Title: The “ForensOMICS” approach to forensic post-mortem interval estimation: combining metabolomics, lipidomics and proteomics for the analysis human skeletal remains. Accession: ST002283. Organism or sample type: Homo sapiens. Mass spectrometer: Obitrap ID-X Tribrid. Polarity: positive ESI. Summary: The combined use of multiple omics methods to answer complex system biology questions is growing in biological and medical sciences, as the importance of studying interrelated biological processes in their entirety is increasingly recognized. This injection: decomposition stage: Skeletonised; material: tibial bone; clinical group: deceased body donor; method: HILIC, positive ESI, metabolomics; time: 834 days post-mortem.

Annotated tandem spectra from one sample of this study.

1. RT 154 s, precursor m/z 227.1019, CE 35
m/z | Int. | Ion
199.107 | 17 | C9H15N2O3+ (CO lost)
142.086 | 9 | C7H12NO2+ (C3H3NO2 lost)
126.055 | 11 | C6H8NO2+
103.985 | 7 | 
100.112 | 16 | 
98.060 | 100 | C5H8NO+
96.044 | 8 | C5H6NO+
84.044 | 6 | C4H6NO+
72.080 | 10 | C4H10N+
70.065 | 83 | C4H8N+
Call: Composition C10H15N2O4+; not identified further.

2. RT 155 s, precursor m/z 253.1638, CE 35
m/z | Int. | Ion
225.263 | 19 | 
201.063 | 21 | 
133.177 | 19 | 
103.038 | 74 | C4H7O3+
98.984 | 34 | 
89.059 | 100 | C4H9O2+
68.978 | 17 | 
59.049 | 41 | C3H7O+
Call: C11H25O6+; most likely C11H24O6 as [M+H]+. No structure assigned.
Structure candidates for C11H24O6 [M+H]+, most likely first: 2,5,8,11,14-Pentaoxahexadecan-16-ol, COCCOCCOCCOCCOCCO, p=0.09 | COCCOCCOCOCCOCCOC, p=0.03 | none of these, p=0.88

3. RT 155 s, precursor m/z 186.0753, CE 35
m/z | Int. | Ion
168.101 | 9 | 
144.065 | 14 | C6H10NO3+ (C2H2O lost)
140.106 | 17 | 
127.038 | 7 | C6H7O3+ (C2H5NO lost)
126.091 | 12 | 
126.054 | 19 | C6H8NO2+ (C2H4O2 lost)
109.028 | 11 | C6H5O2+ (C2H7NO2 lost)
98.059 | 11 | C5H8NO+ (C3H4O3 lost)
97.028 | 100 | C5H5O2+ (C3H7NO2 lost)
96.044 | 8 | C5H6NO+ (C3H6O3 lost)
88.075 | 5 | C4H10NO+ (C4H2O3 lost)
81.033 | 9 | C5H5O+
80.917 | 4 | 
70.065 | 8 | C4H8N+
69.033 | 17 | C4H5O+
68.049 | 4 | 
60.044 | 79 | C2H6NO+
59.028 | 4 | 
57.069 | 6 | C4H9+
56.049 | 4 | C3H6N+
55.054 | 5 | C4H7+
53.038 | 4 | 
Call: Composition C8H12NO4+; not identified further.

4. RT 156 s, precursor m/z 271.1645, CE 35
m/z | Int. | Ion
211.107 | 4 | C10H15N2O3+ (C3H8O lost)
184.059 | 8 | C8H10NO4+ (C5H13N lost)
173.091 | 8 | C7H13N2O3+ (C6H10O lost)
168.121 | 5 | 
156.101 | 5 | C8H14NO2+
156.065 | 72 | C7H10NO3+
154.085 | 5 | C8H12NO2+
140.070 | 20 | C7H10NO2+
128.070 | 32 | C6H10NO2+
116.070 | 57 | C5H10NO2+
114.054 | 12 | C5H8NO2+
112.075 | 58 | C6H10NO+
99.080 | 5 | C6H11O+
98.060 | 5 | C5H8NO+
88.075 | 9 | C4H10NO+
86.096 | 6 | C5H12N+
86.060 | 16 | C4H8NO+
84.080 | 9 | C5H10N+
82.065 | 6 | C5H8N+
71.085 | 7 | C5H11+
71.049 | 4 | 
70.065 | 100 | C4H8N+
Call: C13H23N2O4+; most likely C13H22N2O4 as [M+H]+. No structure assigned. Likely class: Carboxylic acids and derivatives.
Structure candidates for C13H22N2O4 [M+H]+, most likely first: 1-[2-(hexanoylamino)acetyl]pyrrolidine-2-carboxylic acid, CCCCCC(=O)NCC(=O)N1CCCC1C(=O)O, p=0.51 | none of these, p=0.49

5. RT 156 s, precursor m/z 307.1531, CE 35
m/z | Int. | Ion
307.153 | 70 | C17H23O5+ precursor
289.142 | 100 | C17H21O4+ (H2O lost)
271.132 | 79 | C17H19O3+ (2 H2O lost)
261.147 | 30 | C16H21O3+ (CH2O2 lost)
253.121 | 35 | C17H17O2+ (3 H2O lost)
247.107 | 46 | 
243.137 | 38 | C16H19O2+ (CH2O2 + H2O lost)
196.096 | 25 | 
165.054 | 74 | C9H9O3+
163.038 | 89 | C9H7O3+
137.059 | 63 | C8H9O2+
136.075 | 59 | 
135.043 | 29 | C8H7O2+
131.085 | 25 | C10H11+
119.085 | 29 | C9H11+
109.064 | 26 | C7H9O+
107.049 | 32 | C7H7O+
105.069 | 25 | C8H9+
95.049 | 34 | C6H7O+
91.054 | 48 | C7H7+
79.054 | 29 | C6H7+
71.049 | 28 | C4H7O+
Call: Composition C17H23O5+; not identified further.

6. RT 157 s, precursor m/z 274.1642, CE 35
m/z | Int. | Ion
274.164 | 24 | C13H24NO5+ precursor
256.153 | 46 | C13H22NO4+ (H2O lost)
238.143 | 29 | C13H20NO3+ (2 H2O lost)
220.132 | 22 | C13H18NO2+ (3 H2O lost)
213.111 | 89 | C11H17O4+ (C2H7NO lost)
200.091 | 9 | C9H14NO4+ (C4H10O lost)
156.065 | 59 | C7H10NO3+
154.086 | 11 | C8H12NO2+
144.065 | 31 | C6H10NO3+
138.054 | 100 | C7H8NO2+
126.054 | 34 | C6H8NO2+
114.054 | 13 | C5H8NO2+
113.096 | 10 | C7H13O+
113.023 | 14 | C5H5O3+
110.060 | 9 | C6H8NO+
107.085 | 9 | C8H11+
101.023 | 12 | C4H5O3+
96.044 | 11 | C5H6NO+
95.085 | 21 | C7H11+
85.064 | 8 | C5H9O+
67.054 | 9 | C5H7+
57.070 | 15 | C4H9+
Call: Composition C13H24NO5+; not identified further.

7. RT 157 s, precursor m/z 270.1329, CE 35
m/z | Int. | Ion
270.132 | 15 | C13H20NO5+ precursor
252.122 | 45 | C13H18NO4+ (H2O lost)
234.112 | 31 | C13H16NO3+ (2 H2O lost)
206.117 | 16 | C12H16NO2+ (CH2O2 + H2O lost)
197.080 | 26 | C10H13O4+ (C3H7NO lost)
191.106 | 15 | C12H15O2+ (CH5NO3 lost)
167.117 | 46 | 
164.070 | 36 | C9H10NO2+
156.065 | 37 | C7H10NO3+
152.070 | 14 | C8H10NO2+
149.059 | 19 | C9H9O2+
140.070 | 56 | C7H10NO2+
139.122 | 36 | 
138.054 | 16 | C7H8NO2+
114.054 | 19 | C5H8NO2+
112.075 | 56 | C6H10NO+
96.044 | 50 | C5H6NO+
86.096 | 14 | C5H12N+
83.049 | 17 | C5H7O+
81.069 | 16 | C6H9+
72.080 | 17 | C4H10N+
70.065 | 100 | C4H8N+
Call: Tentative composition C13H20NO5+.

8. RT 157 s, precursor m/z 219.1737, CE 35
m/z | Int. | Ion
219.173 | 100 | C15H23O+ precursor
203.142 | 48 | C14H19O+ (CH4 lost)
173.071 | 5 | 
162.114 | 6 | 
151.873 | 4 | 
121.101 | 7 | C9H13+ (C6H10O lost)
119.085 | 8 | C9H11+
112.076 | 4 | 
105.069 | 14 | C8H9+
87.043 | 4 | 
81.070 | 4 | C6H9+
Call: Composition C15H23O+; not identified further.

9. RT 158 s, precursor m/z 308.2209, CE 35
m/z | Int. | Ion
308.221 | 100 | C18H30NO3+ precursor
304.835 | 15 | 
296.999 | 19 | 
290.210 | 40 | C18H28NO2+ (H2O lost)
290.145 | 15 | 
272.134 | 16 | 
219.172 | 25 | C15H23O+ (C3H7NO2 lost)
179.173 | 20 | 
163.992 | 15 | 
162.938 | 14 | 
132.139 | 17 | C7H18NO+
105.069 | 22 | C8H9+
103.062 | 16 | 
70.065 | 16 | C4H8N+
67.016 | 15 | 
Call: Composition C18H30NO3+; not identified further.

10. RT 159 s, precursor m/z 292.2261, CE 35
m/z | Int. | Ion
292.226 | 100 | C18H30NO2+ precursor
260.137 | 15 | 
204.138 | 30 | C13H18NO+ (C5H12O lost)
121.145 | 14 | 
100.039 | 15 | C4H6NO2+
87.894 | 13 | 
70.065 | 30 | C4H8N+
Call: Composition C18H30NO2+; not identified further.

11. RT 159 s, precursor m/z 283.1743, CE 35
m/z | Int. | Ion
283.175 | 3 | C12H27O7+ precursor
177.111 | 6 | C8H17O4+ (piece *CCOCCOCCOCCO)
133.085 | 37 | C6H13O3+ (piece *CCOCCOCCO)
89.059 | 100 | C4H9O2+ (piece *CCOCCO)
Call: [M+H]+, C12H26O7, C(COCCOCCOCCO)OCCOCCO, Hexaethylene glycol [level 2]

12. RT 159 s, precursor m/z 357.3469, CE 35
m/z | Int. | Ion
357.349 | 12 | C21H45N2O2+ precursor
307.696 | 3 | 
296.294 | 100 | C19H38NO+ (C2H7NO lost)
287.874 | 2 | 
278.721 | 2 | 
156.065 | 4 | 
128.070 | 2 | 
119.904 | 2 | 
86.096 | 4 | 
72.080 | 3 | 
70.065 | 4 | C4H8N+
Call: C21H45N2O2+; most likely C21H44N2O2 as [M+H]+. No structure assigned.
Structure candidates for C21H44N2O2 [M+H]+, most likely first: 3-(hexadecanoylamino)-N,N-dimethylpropan-1-amine oxide, CCCCCCCCCCCCCCCC(=O)NCCC[N+](C)(C)[O-], p=0.25 | N-[3-(2-hydroxyethylamino)propyl]hexadecanamide, CCCCCCCCCCCCCCCC(=O)NCCCNCCO, p=0.06 | none of these, p=0.69

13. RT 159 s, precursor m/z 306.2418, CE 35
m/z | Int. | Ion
306.242 | 26 | C19H32NO2+ precursor
286.209 | 5 | 
233.889 | 5 | 
229.951 | 4 | 
221.052 | 6 | 
220.165 | 5 | 
219.173 | 100 | C15H23O+ (C4H9NO lost)
203.142 | 12 | C14H19O+
179.092 | 5 | 
171.137 | 6 | C10H19O2+
89.086 | 5 | 
88.075 | 9 | C4H10NO+
79.052 | 5 | 
Call: Composition C19H32NO2+; not identified further. Likely class: Benzene and substituted derivatives.

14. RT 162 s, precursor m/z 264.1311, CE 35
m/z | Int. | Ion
264.131 | 100 | C11H19N3NaO3+ precursor
219.109 | 2 | C10H16N2NaO2+ (CH3NO lost)
207.147 | 2 | 
194.117 | 11 | C11H16NO2+ (H3N2NaO lost)
176.106 | 13 | C11H14NO+ (H5N2NaO2 lost)
122.101 | 2 | 
120.080 | 3 | C8H10N+
71.068 | 2 | 
Call: Composition C11H19N3NaO3+; not identified further. Another ion of the same compound would help confirm this.

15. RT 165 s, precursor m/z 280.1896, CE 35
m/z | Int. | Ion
280.190 | 35 | C16H26NO3+ precursor
264.136 | 16 | 
262.179 | 20 | C16H24NO2+ (H2O lost)
220.059 | 40 | 
219.055 | 16 | 
217.072 | 14 | 
152.070 | 31 | C8H10NO2+
151.157 | 12 | 
150.828 | 13 | 
149.023 | 14 | C8H5O3+
124.075 | 100 | C7H10NO+
108.044 | 29 | C6H6NO+
70.065 | 30 | C4H8N+
Call: Composition C16H26NO3+; not identified further.

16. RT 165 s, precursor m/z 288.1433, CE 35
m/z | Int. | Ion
270.133 | 75 | C13H20NO5+ (H2O lost)
257.785 | 24 | 
234.112 | 37 | 
208.132 | 30 | C12H18NO2+ (CH4O4 lost)
205.900 | 21 | 
200.091 | 22 | C9H14NO4+ (C4H8O2 lost)
182.081 | 32 | C9H12NO3+
164.070 | 92 | 
138.091 | 96 | C8H12NO+
136.916 | 20 | 
123.043 | 100 | C7H7O2+
122.060 | 53 | C7H8NO+
121.064 | 57 | C8H9O+
117.037 | 31 | 
98.060 | 27 | C5H8NO+
96.991 | 22 | C4HO3+
96.080 | 24 | C6H10N+
95.049 | 41 | C6H7O+
94.065 | 26 | C6H8N+
72.031 | 21 | 
71.049 | 52 | C4H7O+
59.060 | 36 | 
Call: Tentative composition C13H22NO6+.

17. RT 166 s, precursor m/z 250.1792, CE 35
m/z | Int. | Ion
234.148 | 47 | C14H20NO2+ (CH4 lost)
234.076 | 8 | 
206.153 | 100 | C13H20NO+ (C2H4O lost)
195.186 | 5 | 
179.986 | 5 | 
179.799 | 5 | 
175.801 | 5 | 
163.948 | 4 | 
149.083 | 23 | C9H11NO+•
148.075 | 12 | C9H10NO+
70.065 | 6 | C4H8N+
Call: Composition C15H24NO2+; not identified further.

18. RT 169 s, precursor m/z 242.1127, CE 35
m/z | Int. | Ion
183.075 | 7 | C8H11N2O3+ (C2H5NO lost)
155.081 | 5 | C7H11N2O2+ (C3H5NO2 lost)
140.070 | 7 | C7H10NO2+
129.102 | 12 | C6H13N2O+
127.086 | 3 | 
115.086 | 7 | C5H11N2O+
112.075 | 11 | C6H10NO+
98.060 | 5 | C5H8NO+
86.060 | 3 | 
84.080 | 5 | C5H10N+
72.080 | 3 | 
70.065 | 100 | C4H8N+
Call: C10H16N3O4+; most likely C10H15N3O4 as [M+H]+. No structure assigned.

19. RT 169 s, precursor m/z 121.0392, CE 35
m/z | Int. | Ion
121.039 | 95 | C6H5N2O+ precursor
93.044 | 100 | C5H5N2+ (CO lost)
66.033 | 29 | C4H4N+ (C2HNO lost)
Call: Composition C6H5N2O+; not identified further.
Structure candidates for C6H6N2O2 [M+H-H2O]+, most likely first: Urocanic acid, O=C(O)C=Cc1cnc[nH]1, p=0.30 | none of these, p=0.70

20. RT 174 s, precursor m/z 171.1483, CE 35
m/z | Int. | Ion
146.065 | 9 | 
114.091 | 100 | C6H12NO+ (C3H7N lost)
94.927 | 10 | 
84.061 | 9 | 
83.883 | 9 | 
70.065 | 12 | C4H8N+
57.047 | 11 | 
Call: Composition C9H19N2O+; not identified further.
Structure candidates for C9H18N2O [M+H]+, most likely first: 1,3-bis(prop-2-enylamino)propan-2-ol, C=CCNCC(O)CNCC=C, p=0.11 | none of these, p=0.89

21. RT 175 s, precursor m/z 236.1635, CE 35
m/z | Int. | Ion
236.163 | 100 | C14H22NO2+ precursor
166.085 | 51 | C9H12NO2+ (C5H10 lost)
148.075 | 5 | C9H10NO+ (C5H12O lost)
120.080 | 5 | C8H10N+
106.064 | 2 | 
93.057 | 4 | 
92.049 | 5 | C6H6N+
73.992 | 1 | 
Call: C14H22NO2+; most likely C14H21NO2 as [M+H]+. No structure assigned.

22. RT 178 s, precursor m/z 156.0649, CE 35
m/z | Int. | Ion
156.065 | 47 | C7H10NO3+ precursor
141.041 | 100 | C6H7NO3+•
113.047 | 3 | 
112.039 | 3 | 
71.068 | 3 | 
68.025 | 5 | 
57.057 | 2 | 
Call: Composition C7H10NO3+; not identified further.

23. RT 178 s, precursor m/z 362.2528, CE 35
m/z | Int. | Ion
326.231 | 74 | C18H32NO4+ (2 H2O lost)
308.221 | 51 | C18H30NO3+ (3 H2O lost)
280.226 | 29 | C17H30NO2+ (CH6O4 lost)
269.210 | 13 | C16H29O3+ (C2H7NO3 lost)
253.823 | 12 | 
251.199 | 93 | C16H27O2+
233.188 | 26 | C16H25O+
215.178 | 32 | C16H23+
159.116 | 19 | C12H15+
149.132 | 24 | C11H17+
145.100 | 13 | C11H13+
135.116 | 16 | C10H15+
123.116 | 27 | C9H15+
121.101 | 24 | C9H13+
109.101 | 65 | C8H13+
95.085 | 81 | C7H11+
93.069 | 23 | C7H9+
83.085 | 25 | C6H11+
81.069 | 69 | C6H9+
79.054 | 31 | C6H7+
76.039 | 100 | C2H6NO2+
67.054 | 44 | C5H7+
Call: C18H36NO6+; most likely C18H35NO6 as [M+H]+. No structure assigned.
Structure candidates for C18H35NO6 [M+H]+, most likely first: O=C(O)CNC(=O)CCCCCCCC(O)C(O)CCCCCCO (in silico), p=0.16 | none of these, p=0.84

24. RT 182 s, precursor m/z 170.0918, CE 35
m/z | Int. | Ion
170.092 | 6 | C7H12N3O2+ precursor
142.097 | 3 | 
100.075 | 100 | C5H10NO+ (C2H2N2O lost)
Call: C7H12N3O2+; most likely C7H11N3O2 as [M+H]+. No structure assigned.
Structure candidates for C7H11N3O2 [M+H]+, most likely first: COC1CC2C(=O)N=C(N)N2C1, p=0.46 | none of these, p=0.54

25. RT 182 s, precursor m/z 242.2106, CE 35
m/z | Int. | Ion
242.210 | 29 | C14H28NO2+ precursor
225.122 | 5 | 
197.128 | 66 | 
182.190 | 43 | C12H24N+ (C2H4O2 lost)
141.065 | 7 | 
129.065 | 7 | 
109.101 | 2 | 
95.085 | 2 | 
88.075 | 3 | 
86.096 | 100 | C5H12N+
86.060 | 2 | 
84.044 | 73 | C4H6NO+
83.085 | 3 | 
81.069 | 5 | C6H9+
70.065 | 5 | C4H8N+
69.069 | 5 | C5H9+
56.049 | 3 | 
55.054 | 4 | C4H7+
Call: Composition C14H28NO2+; not identified further.
